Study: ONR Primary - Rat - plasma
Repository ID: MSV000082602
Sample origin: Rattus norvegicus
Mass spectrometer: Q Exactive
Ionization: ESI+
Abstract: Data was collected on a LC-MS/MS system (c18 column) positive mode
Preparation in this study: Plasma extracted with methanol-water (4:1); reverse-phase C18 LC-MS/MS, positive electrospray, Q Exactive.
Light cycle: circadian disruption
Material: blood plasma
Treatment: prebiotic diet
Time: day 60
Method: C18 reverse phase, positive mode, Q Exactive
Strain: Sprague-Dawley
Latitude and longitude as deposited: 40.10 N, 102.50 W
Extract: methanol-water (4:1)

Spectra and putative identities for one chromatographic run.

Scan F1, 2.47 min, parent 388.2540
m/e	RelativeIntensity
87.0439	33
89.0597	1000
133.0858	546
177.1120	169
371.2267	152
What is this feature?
[M+NH4]+ of C16H34O9: Octaethylene glycol, OCCOCCOCCOCCOCCOCCOCCOCCO. (p = 0.90).
Peak formulas, by exact mass: 371.2267 = C16H35O9+; 177.1120 = C8H17O4+ from *CCOCCOCCOCCO; 133.0858 = C6H13O3+ from *CCOCCOCCO; 89.0597 = C4H9O2+ from *CCOCCO
Ranked candidates for C16H34O9 [M+NH4]+: Octaethylene glycol, OCCOCCOCCOCCOCCOCCOCCOCCO, p=0.90; not listed, p=0.10

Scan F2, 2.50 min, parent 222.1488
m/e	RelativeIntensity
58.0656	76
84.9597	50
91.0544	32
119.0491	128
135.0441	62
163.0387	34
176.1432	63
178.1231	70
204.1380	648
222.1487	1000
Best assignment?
The ion is C13H20NO2+. (p = 0.99).
Peak formulas, by exact mass: 222.1487 = precursor; 204.1380 = C13H18NO+; 178.1231 = C11H16NO+; 176.1432 = C12H18N+; 135.0441 = C8H7O2+; 119.0491 = C8H7O+; 91.0544 = C7H7+; 58.0656 = C3H8N+

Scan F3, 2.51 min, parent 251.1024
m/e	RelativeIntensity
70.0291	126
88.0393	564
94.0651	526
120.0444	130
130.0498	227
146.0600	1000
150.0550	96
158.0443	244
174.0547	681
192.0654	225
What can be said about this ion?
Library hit: CC(=O)NC(CC(=O)c1ccccc1N)C(=O)O; C12H14N2O4; [M+H]+.
Peak formulas, by exact mass: 192.0654 = C10H10NO3+ from *C(CC(=O)c1ccccc1N)C(=O)O; 174.0547 = C10H8NO2+; 158.0443 = C6H8NO4+ from *C(=O)CC(NC(C)=O)C(=O)O; 150.0550 = C8H8NO2+; 146.0600 = C9H8NO+; 130.0498 = C5H8NO3+ from *CC(NC(C)=O)C(=O)O; 120.0444 = C7H6NO+ from *C(=O)c1ccccc1N; 94.0651 = C6H8N+ from *c1ccccc1N; 88.0393 = C3H6NO2+; 70.0291 = C3H4NO+

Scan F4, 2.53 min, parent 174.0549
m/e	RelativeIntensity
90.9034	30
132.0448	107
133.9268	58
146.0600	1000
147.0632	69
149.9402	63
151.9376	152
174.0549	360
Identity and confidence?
The ion is C10H8NO2+. May be an in-source fragment. (p = 0.91).
Peak formulas, by exact mass: 174.0549 = precursor; 146.0600 = C9H8NO+; 132.0448 = C8H6NO+

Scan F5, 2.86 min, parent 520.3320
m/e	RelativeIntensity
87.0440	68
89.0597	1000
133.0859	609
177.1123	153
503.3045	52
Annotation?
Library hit: undecaethylene glycol; C22H46O12; [M+NH4]+; OCCOCCOCCOCCOCCOCCOCCOCCOCCOCCOCCO.
Peak formulas, by exact mass: 503.3045 = C22H47O12+; 177.1123 = C8H17O4+ from *CCOCCOCCOCCO; 133.0859 = C6H13O3+ from *CCOCCOCCO; 89.0597 = C4H9O2+ from *CCOCCO; 87.0440 = C4H7O2+

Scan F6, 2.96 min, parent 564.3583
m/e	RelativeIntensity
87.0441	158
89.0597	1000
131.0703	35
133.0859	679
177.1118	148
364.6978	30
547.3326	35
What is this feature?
Level 3: C24H50O13 | [M+NH4]+ | dodecaethylene glycol or isomer | OCCOCCOCCOCCOCCOCCOCCOCCOCCOCCOCCOCCO. Belongs to Organic oxygen compounds > Organooxygen compounds.
Peak formulas, by exact mass: 547.3326 = C24H51O13+; 177.1118 = C8H17O4+; 133.0859 = C6H13O3+; 131.0703 = C6H11O3+; 89.0597 = C4H9O2+; 87.0441 = C4H7O2+

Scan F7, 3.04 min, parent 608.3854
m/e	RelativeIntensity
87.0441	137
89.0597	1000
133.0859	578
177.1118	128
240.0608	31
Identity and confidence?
[M+NH4]+ of C26H54O14: HO-PEG13-OH, OCCOCCOCCOCCOCCOCCOCCOCCOCCOCCOCCOCCOCCO. Likely class: Organooxygen compounds. (p = 0.97).
Peak formulas, by exact mass: 177.1118 = C8H17O4+ from *CCOCCOCCOCCO; 133.0859 = C6H13O3+ from *CCOCCOCCO; 89.0597 = C4H9O2+ from *CCOCCO; 87.0441 = C4H7O2+
Ranked candidates for C26H54O14 [M+NH4]+: HO-PEG13-OH, OCCOCCOCCOCCOCCOCCOCCOCCOCCOCCOCCOCCOCCO, p=0.97; not listed, p=0.03

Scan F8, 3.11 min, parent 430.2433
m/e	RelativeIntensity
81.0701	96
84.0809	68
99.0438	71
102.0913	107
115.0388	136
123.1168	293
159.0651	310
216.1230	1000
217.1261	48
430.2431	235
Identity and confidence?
The ion is C21H36NO8+. Likely class: Carboxylic acids and derivatives. (p = 0.99).
Peak formulas, by exact mass: 430.2431 = precursor; 216.1230 = C10H18NO4+; 159.0651 = C7H11O4+; 123.1168 = C9H15+; 115.0388 = C5H7O3+; 102.0913 = C5H12NO+; 99.0438 = C5H7O2+; 84.0809 = C5H10N+; 81.0701 = C6H9+

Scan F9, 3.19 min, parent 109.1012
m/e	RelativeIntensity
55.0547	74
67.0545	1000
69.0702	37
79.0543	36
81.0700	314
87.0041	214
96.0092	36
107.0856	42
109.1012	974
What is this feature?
The ion is C8H13+. (p = 1.00).
Peak formulas, by exact mass: 109.1012 = precursor; 81.0700 = C6H9+; 67.0545 = C5H7+; 55.0547 = C4H7+

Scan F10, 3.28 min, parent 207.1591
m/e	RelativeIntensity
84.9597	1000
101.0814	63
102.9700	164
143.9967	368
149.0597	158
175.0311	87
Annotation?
No confident match or formula.

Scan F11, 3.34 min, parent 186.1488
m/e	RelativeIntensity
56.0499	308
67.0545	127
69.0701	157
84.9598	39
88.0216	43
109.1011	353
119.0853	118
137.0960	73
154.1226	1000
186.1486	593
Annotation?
C10H20NO2+; most likely C10H19NO2 as [M+H]+. No structure assigned. (p = 0.94).
Peak formulas, by exact mass: 186.1486 = precursor; 154.1226 = C9H16NO+; 137.0960 = C9H13O+; 119.0853 = C9H11+; 109.1011 = C8H13+; 69.0701 = C5H9+; 67.0545 = C5H7+; 56.0499 = C3H6N+
Ranked candidates for C10H19NO2 [M+H]+: methyl 2-[1-(aminomethyl)cyclohexyl]acetate, COC(=O)CC1(CN)CCCCC1, p=0.50; not listed, p=0.50

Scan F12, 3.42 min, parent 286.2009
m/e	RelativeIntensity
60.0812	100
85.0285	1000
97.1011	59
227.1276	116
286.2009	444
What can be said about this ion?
The ion is C15H28NO4+. Likely class: Fatty Acyls. (p = 1.00).
Peak formulas, by exact mass: 286.2009 = precursor; 227.1276 = C12H19O4+; 97.1011 = C7H13+; 85.0285 = C4H5O2+; 60.0812 = C3H10N+

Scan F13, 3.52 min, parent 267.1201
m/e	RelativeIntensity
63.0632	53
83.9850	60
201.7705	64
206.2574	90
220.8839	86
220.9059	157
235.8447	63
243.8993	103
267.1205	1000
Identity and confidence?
Unassigned.

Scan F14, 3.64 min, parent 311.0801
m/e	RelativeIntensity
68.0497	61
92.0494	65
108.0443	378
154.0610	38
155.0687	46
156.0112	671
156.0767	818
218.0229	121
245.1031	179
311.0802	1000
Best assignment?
Level 2: Sulfadimethoxine | C12H14N4O4S | [M+H]+ | COc1cc(NS(=O)(=O)c2ccc(N)cc2)nc(OC)n1 The spectrum does not separate it from Sulfadoxine (COc1ncnc(NS(=O)(=O)c2ccc(N)cc2)c1OC).
Peak formulas, by exact mass: 311.0802 = precursor; 245.1031 = C12H13N4O2+; 218.0229 = C6H8N3O4S+; 156.0767 = C6H10N3O2+; 156.0112 = C6H6NO2S+; 154.0610 = C6H8N3O2+; 108.0443 = C6H6NO+; 92.0494 = C6H6N+

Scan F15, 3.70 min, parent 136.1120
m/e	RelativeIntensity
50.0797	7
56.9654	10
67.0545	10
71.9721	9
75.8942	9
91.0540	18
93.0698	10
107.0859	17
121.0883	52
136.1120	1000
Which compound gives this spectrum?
The ion is C9H14N+. (p = 1.00).
Peak formulas, by exact mass: 136.1120 = precursor; 121.0883 = C8H11N+•; 107.0859 = C8H11+; 93.0698 = C7H9+; 91.0540 = C7H7+; 67.0545 = C5H7+

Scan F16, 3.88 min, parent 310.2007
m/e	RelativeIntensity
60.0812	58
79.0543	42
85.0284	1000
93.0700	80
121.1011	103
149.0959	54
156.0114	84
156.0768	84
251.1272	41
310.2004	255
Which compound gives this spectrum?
acylcarnitine; CAR 10:3; C17H27NO4; [M+H]+.
Peak formulas, by exact mass: 310.2004 = precursor; 251.1272 = C14H19O4+; 149.0959 = C10H13O+; 121.1011 = C9H13+; 93.0700 = C7H9+; 85.0284 = C4H5O2+; 79.0543 = C6H7+; 60.0812 = C3H10N+

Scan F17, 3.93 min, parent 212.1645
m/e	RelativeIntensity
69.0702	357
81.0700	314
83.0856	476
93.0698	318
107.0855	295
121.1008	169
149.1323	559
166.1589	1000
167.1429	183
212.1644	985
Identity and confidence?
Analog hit: Dodecanedioic acid | O=C(O)CCCCCCCCCCC(=O)O | [M+H-H2O]+ | delta -0.9840 | +HN -O. That gives C12H22NO2+. Suggests O replaced by NH (such as acid to amide). The scaffold is a hypothesis.
Peak formulas, by exact mass: 212.1644 = precursor; 167.1429 = C11H19O+; 166.1589 = C11H20N+; 149.1323 = C11H17+; 121.1008 = C9H13+; 107.0855 = C8H11+; 93.0698 = C7H9+; 83.0856 = C6H11+; 81.0700 = C6H9+; 69.0702 = C5H9+

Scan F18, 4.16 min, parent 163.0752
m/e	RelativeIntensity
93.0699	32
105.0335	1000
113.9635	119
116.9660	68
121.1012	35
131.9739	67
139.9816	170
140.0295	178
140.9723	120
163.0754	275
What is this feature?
The ion is C10H11O2+. (p = 0.94).
Peak formulas, by exact mass: 163.0754 = precursor; 105.0335 = C7H5O+
Ranked candidates: 3-hydroxypropyl benzoate, O=C(OCCCO)c1ccccc1 as [M+H-H2O]+, p=0.05; Benzoylacetone, CC(=O)CC(=O)c1ccccc1 as [M+H]+, p=0.05; Allyl benzoate, C=CCOC(=O)c1ccccc1 as [M+H]+, p=0.04; not listed, p=0.86

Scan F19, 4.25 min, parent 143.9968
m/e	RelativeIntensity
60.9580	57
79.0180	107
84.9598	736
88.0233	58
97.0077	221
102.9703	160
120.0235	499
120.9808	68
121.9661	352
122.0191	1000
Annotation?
Unknown.

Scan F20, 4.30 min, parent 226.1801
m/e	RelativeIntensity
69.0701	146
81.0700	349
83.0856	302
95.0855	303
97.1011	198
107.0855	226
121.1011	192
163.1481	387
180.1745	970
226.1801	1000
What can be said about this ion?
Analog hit: FA 13:1;O2 | [M+H-H2O]+ | delta -0.9840 | +HN -O. Ion formula C13H24NO2+. Probably O replaced by NH (such as acid to amide); the site is not known. The link is tentative.
Peak formulas, by exact mass: 226.1801 = precursor; 180.1745 = C12H22N+; 163.1481 = C12H19+; 121.1011 = C9H13+; 107.0855 = C8H11+; 97.1011 = C7H13+; 95.0855 = C7H11+; 83.0856 = C6H11+; 81.0700 = C6H9+; 69.0701 = C5H9+

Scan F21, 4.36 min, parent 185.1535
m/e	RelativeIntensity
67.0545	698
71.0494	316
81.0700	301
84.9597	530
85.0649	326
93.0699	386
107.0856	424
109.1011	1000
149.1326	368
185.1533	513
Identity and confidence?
The ion is C11H21O2+. (p = 1.00).
Peak formulas, by exact mass: 185.1533 = precursor; 149.1326 = C11H17+; 109.1011 = C8H13+; 107.0856 = C8H11+; 93.0699 = C7H9+; 85.0649 = C5H9O+; 81.0700 = C6H9+; 71.0494 = C4H7O+; 67.0545 = C5H7+
Ranked candidates: undecane-2,10-dione, CC(=O)CCCCCCCC(C)=O as [M+H]+, p=0.11; 4,6-dihydroxy-9-methyldecan-2-one, CC(=O)CC(O)CC(O)CCC(C)C as [M+H-H2O]+, p=0.04; not listed, p=0.85

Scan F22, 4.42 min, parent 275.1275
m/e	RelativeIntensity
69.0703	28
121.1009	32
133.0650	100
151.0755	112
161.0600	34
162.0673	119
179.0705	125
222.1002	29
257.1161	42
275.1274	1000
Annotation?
The ion is C16H19O4+. (p = 0.99).
Peak formulas, by exact mass: 275.1274 = precursor; 257.1161 = C16H17O3+; 179.0705 = C10H11O3+; 162.0673 = C10H10O2+•; 161.0600 = C10H9O2+; 151.0755 = C9H11O2+; 133.0650 = C9H9O+; 121.1009 = C9H13+; 69.0703 = C5H9+

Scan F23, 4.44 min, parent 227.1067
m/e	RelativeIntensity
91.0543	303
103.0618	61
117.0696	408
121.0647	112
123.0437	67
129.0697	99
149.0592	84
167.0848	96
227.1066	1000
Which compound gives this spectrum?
The ion is C15H15O2+. (p = 1.00).
Peak formulas, by exact mass: 227.1066 = precursor; 167.0848 = C13H11+; 149.0592 = C9H9O2+; 129.0697 = C10H9+; 123.0437 = C7H7O2+; 121.0647 = C8H9O+; 117.0696 = C9H9+; 91.0543 = C7H7+

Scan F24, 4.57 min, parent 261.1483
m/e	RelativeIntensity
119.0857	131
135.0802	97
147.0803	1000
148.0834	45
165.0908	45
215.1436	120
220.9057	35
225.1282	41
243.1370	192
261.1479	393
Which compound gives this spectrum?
The ion is C16H21O3+. (p = 1.00).
Peak formulas, by exact mass: 261.1479 = precursor; 243.1370 = C16H19O2+; 225.1282 = C16H17O+; 215.1436 = C15H19O+; 165.0908 = C10H13O2+; 147.0803 = C10H11O+; 135.0802 = C9H11O+; 119.0857 = C9H11+

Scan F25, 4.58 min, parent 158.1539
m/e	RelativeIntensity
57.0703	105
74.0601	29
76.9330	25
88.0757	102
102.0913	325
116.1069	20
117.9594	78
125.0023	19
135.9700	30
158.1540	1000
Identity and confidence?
C9H20NO+; most likely C9H19NO as [M+H]+. No structure assigned. (p = 0.98).
Peak formulas, by exact mass: 158.1540 = precursor; 116.1069 = C6H14NO+; 102.0913 = C5H12NO+; 88.0757 = C4H10NO+; 74.0601 = C3H8NO+; 57.0703 = C4H9+

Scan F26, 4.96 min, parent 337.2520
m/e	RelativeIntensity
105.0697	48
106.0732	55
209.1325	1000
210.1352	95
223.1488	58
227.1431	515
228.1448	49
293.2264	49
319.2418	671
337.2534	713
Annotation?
Ion formula probably C24H33O+. (p = 0.84).
Peak formulas, by exact mass: 337.2534 = precursor; 319.2418 = C24H31+; 293.2264 = C22H29+; 227.1431 = C16H19O+; 223.1488 = C17H19+; 209.1325 = C16H17+; 105.0697 = C8H9+

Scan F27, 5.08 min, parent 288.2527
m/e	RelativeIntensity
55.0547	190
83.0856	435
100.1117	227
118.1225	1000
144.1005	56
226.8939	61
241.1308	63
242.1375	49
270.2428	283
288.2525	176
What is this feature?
C16H34NO3+; most likely C16H33NO3 as [M+H]+. No structure assigned. Likely class: Fatty Acyls. (p = 0.97).
Peak formulas, by exact mass: 288.2525 = precursor; 270.2428 = C16H32NO2+; 118.1225 = C6H16NO+; 100.1117 = C6H14N+; 83.0856 = C6H11+; 55.0547 = C4H7+

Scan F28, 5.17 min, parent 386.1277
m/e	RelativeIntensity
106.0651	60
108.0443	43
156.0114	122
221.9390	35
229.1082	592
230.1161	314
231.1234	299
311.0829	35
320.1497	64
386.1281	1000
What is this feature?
C18H20N5O3S+; most likely C18H19N5O3S as [M+H]+. No structure assigned. Likely class: Benzene and substituted derivatives. (p = 0.98).
Peak formulas, by exact mass: 386.1281 = precursor; 320.1497 = C18H18N5O+; 231.1234 = C12H15N4O+; 230.1161 = C12H14N4O+•; 229.1082 = C12H13N4O+; 156.0114 = C6H6NO2S+; 108.0443 = C6H6NO+; 106.0651 = C7H8N+
Ranked candidates for C18H19N5O3S [M+H]+: Nc1ccc(S(=O)(=O)Nc2nc3ccccc3nc2N2CCOCC2)cc1, p=0.11; not listed, p=0.89

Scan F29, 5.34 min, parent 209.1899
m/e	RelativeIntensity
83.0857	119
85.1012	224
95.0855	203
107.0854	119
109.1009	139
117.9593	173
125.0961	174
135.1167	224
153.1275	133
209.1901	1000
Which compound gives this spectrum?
The ion is C14H25O+. (p = 1.00).
Peak formulas, by exact mass: 209.1901 = precursor; 153.1275 = C10H17O+; 135.1167 = C10H15+; 125.0961 = C8H13O+; 109.1009 = C8H13+; 107.0854 = C8H11+; 95.0855 = C7H11+; 85.1012 = C6H13+; 83.0857 = C6H11+

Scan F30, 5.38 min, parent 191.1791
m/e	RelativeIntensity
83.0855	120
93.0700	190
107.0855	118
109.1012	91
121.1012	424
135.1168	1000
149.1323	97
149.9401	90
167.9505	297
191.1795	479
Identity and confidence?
The ion is C14H23+. (p = 1.00).
Peak formulas, by exact mass: 191.1795 = precursor; 149.1323 = C11H17+; 135.1168 = C10H15+; 121.1012 = C9H13+; 109.1012 = C8H13+; 107.0855 = C8H11+; 93.0700 = C7H9+; 83.0855 = C6H11+
Ranked candidates for C14H24O [M+H-H2O]+: CC(C)=CC1(O)C2(C)CCC(C2)C1(C)C, p=0.08; 2-methyl-4-(2,6,6-trimethylcyclohexen-1-yl)but-3-en-2-ol, CC1=C(C=CC(C)(C)O)C(C)(C)CCC1, p=0.04; 1,2,3,3,5,6-hexamethylbicyclo[2.2.2]oct-5-en-2-ol, CC1=C(C)C2(C)CCC1C(C)(C)C2(C)O, p=0.03; not listed, p=0.85

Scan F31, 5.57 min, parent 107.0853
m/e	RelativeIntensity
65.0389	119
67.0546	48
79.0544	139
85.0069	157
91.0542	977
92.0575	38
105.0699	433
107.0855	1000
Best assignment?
The ion is C8H11+. (p = 1.00).
Peak formulas, by exact mass: 107.0855 = precursor; 91.0542 = C7H7+; 79.0544 = C6H7+; 67.0546 = C5H7+; 65.0389 = C5H5+

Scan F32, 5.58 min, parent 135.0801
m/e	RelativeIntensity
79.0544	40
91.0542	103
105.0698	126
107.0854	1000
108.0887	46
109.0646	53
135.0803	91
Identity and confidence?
The ion is C9H11O+. Likely class: Benzene and substituted derivatives. (p = 1.00).
Peak formulas, by exact mass: 135.0803 = precursor; 109.0646 = C7H9O+; 107.0854 = C8H11+; 105.0698 = C8H9+; 91.0542 = C7H7+

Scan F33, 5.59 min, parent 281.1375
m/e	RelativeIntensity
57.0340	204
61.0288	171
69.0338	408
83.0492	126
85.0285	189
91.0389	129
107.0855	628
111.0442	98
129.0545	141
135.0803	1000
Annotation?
The ion is C15H21O5+. (p = 1.00).
Peak formulas, by exact mass: 135.0803 = C9H11O+; 129.0545 = C6H9O3+; 111.0442 = C6H7O2+; 107.0855 = C8H11+; 91.0389 = C3H7O3+; 85.0285 = C4H5O2+; 83.0492 = C5H7O+; 69.0338 = C4H5O+; 61.0288 = C2H5O2+; 57.0340 = C3H5O+
Ranked candidates for C15H22O6 [M+H-H2O]+: Cc1ccc(C2OC(CO)C(O)C(C(O)CO)O2)cc1C, p=0.27; Cc1ccc(C2OCC(O)C(C(O)C(O)CO)O2)cc1C, p=0.09; Cc1ccc(C2OCC(O)C(C(O)C(O)CO)O2)c(C)c1, p=0.07; not listed, p=0.57

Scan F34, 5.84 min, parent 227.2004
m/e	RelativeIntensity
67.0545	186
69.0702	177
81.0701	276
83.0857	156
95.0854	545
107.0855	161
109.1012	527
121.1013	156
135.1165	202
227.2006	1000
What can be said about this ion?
C14H27O2+; most likely C14H26O2 as [M+H]+. No structure assigned. (p = 0.90).
Peak formulas, by exact mass: 227.2006 = precursor; 121.1013 = C9H13+; 109.1012 = C8H13+; 107.0855 = C8H11+; 95.0854 = C7H11+; 83.0857 = C6H11+; 81.0701 = C6H9+; 69.0702 = C5H9+; 67.0545 = C5H7+
Ranked candidates for C14H26O2 [M+H]+: oxacyclopentadecan-8-one, O=C1CCCCCCCOCCCCCC1, p=0.06; 14-hydroxytetradec-9-en-2-one, CC(=O)CCCCCCC=CCCCCO, p=0.05; tetradeca-5,9-diene-1,14-diol, OCCCCC=CCCC=CCCCCO, p=0.04; not listed, p=0.85

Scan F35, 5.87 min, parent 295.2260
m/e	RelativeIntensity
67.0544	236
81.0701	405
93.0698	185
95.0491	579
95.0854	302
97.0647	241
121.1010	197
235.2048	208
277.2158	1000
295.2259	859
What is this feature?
The ion is C18H31O3+. (p = 1.00).
Peak formulas, by exact mass: 295.2259 = precursor; 277.2158 = C18H29O2+; 235.2048 = C16H27O+; 121.1010 = C9H13+; 97.0647 = C6H9O+; 95.0854 = C7H11+; 95.0491 = C6H7O+; 93.0698 = C7H9+; 81.0701 = C6H9+; 67.0544 = C5H7+

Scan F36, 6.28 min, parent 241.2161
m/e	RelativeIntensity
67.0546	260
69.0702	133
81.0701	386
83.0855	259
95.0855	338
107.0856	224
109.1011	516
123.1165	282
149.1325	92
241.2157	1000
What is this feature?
The ion is C15H29O2+. (p = 1.00).
Peak formulas, by exact mass: 241.2157 = precursor; 123.1165 = C9H15+; 109.1011 = C8H13+; 107.0856 = C8H11+; 95.0855 = C7H11+; 83.0855 = C6H11+; 81.0701 = C6H9+; 69.0702 = C5H9+; 67.0546 = C5H7+

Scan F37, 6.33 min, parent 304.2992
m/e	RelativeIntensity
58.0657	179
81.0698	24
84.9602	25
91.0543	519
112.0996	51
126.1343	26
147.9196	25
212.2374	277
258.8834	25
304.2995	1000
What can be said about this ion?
Benzododecinium, CCCCCCCCCCCC[N+](C)(C)Cc1ccccc1 or a close isomer (C21H38N, [M]+). Likely class: Benzene and substituted derivatives. (p = 0.95).
Peak formulas, by exact mass: 304.2995 = precursor; 212.2374 = C14H30N+; 91.0543 = C7H7+; 81.0698 = C6H9+; 58.0657 = C3H8N+
Ranked candidates for C21H38N [M]+: Benzododecinium, CCCCCCCCCCCC[N+](C)(C)Cc1ccccc1, p=0.95; not listed, p=0.05

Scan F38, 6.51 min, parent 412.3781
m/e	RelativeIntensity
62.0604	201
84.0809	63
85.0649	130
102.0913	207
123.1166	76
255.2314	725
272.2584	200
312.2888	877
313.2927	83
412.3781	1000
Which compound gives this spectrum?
C25H50NO3+; most likely C25H49NO3 as [M+H]+. No structure assigned. Likely class: Fatty Acyls. (p = 0.89).
Peak formulas, by exact mass: 412.3781 = precursor; 312.2888 = C19H38NO2+; 272.2584 = C16H34NO2+; 255.2314 = C16H31O2+; 123.1166 = C9H15+; 102.0913 = C5H12NO+; 85.0649 = C5H9O+; 84.0809 = C5H10N+; 62.0604 = C2H8NO+
Ranked candidates for C25H49NO3 [M+H]+: CCCCCCCCCCCCCC(=O)OCCN1C(C)(C)CC(O)CC1(C)C (in silico), p=0.18; not listed, p=0.82
